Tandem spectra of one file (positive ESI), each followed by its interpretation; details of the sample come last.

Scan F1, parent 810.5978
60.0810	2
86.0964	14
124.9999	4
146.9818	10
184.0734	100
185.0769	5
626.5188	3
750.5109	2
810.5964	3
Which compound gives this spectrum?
Likely formula C46H84NO8P ([M+H]+, ion C46H85NO8P+). Likely class: Glycerophospholipids. (p = 0.93). It comes off at 8.6 min.
Peak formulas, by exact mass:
86.0964 = C5H12N+
124.9999 = C2H6O4P+
184.0734 = C5H15NO4P+
810.5964 = C46H85NO8P+ precursor

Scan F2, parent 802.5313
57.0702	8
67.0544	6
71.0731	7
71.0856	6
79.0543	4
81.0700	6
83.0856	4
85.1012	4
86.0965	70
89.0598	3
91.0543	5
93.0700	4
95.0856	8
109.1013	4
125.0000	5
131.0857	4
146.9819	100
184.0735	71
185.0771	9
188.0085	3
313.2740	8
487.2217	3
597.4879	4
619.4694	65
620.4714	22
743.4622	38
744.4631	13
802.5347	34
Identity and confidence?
Ion formula C44H78NNaO8P+; adduct and structure open. Likely class: Glycerophospholipids. (p = 0.97). It comes off at 8.6 min.
Peak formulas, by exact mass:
57.0702 = C4H9+
67.0544 = C5H7+
71.0856 = C5H11+
79.0543 = C6H7+
81.0700 = C6H9+
86.0965 = C5H12N+
91.0543 = C7H7+
93.0700 = C7H9+
95.0856 = C7H11+
146.9819 = C2H5NaO4P+
313.2740 = C19H37O3+
743.4622 = C41H69NaO8P+ (loss of C3H9N)
802.5347 = C44H78NNaO8P+ precursor

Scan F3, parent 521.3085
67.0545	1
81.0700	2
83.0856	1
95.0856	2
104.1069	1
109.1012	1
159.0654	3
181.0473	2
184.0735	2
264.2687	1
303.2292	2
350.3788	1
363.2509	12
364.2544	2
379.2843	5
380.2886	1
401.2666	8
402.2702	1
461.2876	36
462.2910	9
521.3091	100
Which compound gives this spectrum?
Likely formula C27H46O8 ([M+Na]+, ion C27H46NaO8+). Likely class: Glycerolipids. (p = 1.00). It comes off at 8.6 min.
Ranked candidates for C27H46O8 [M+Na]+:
2,3-diacetyloxypropyl 12-acetyloxyoctadec-9-enoate, CCCCCCC(CC=CCCCCCCCC(=O)OCC(COC(C)=O)OC(C)=O)OC(C)=O 0.27
2,3-diacetyloxypropyl (E)-3-acetyloxyoctadec-9-enoate, CCCCCCCCC=CCCCCCC(CC(=O)OCC(COC(C)=O)OC(C)=O)OC(C)=O 0.18
none of these 0.55
Peak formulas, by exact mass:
81.0700 = C6H9+
95.0856 = C7H11+
159.0654 = C7H11O4+
181.0473 = C7H10NaO4+
303.2292 = C18H32NaO2+
363.2509 = C20H36NaO4+
379.2843 = C23H39O4+
401.2666 = C23H38NaO4+
461.2876 = C25H42NaO6+ (loss of C2H4O2)
521.3091 = C27H46NaO8+ precursor

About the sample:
Instrument: Q Exactive
Study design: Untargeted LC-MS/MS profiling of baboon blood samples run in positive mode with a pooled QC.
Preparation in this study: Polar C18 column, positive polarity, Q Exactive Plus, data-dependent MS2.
Sample: run type: pooled QC; method: Polar C18, positive polarity, Q Exactive Plus, ddMS2
Project: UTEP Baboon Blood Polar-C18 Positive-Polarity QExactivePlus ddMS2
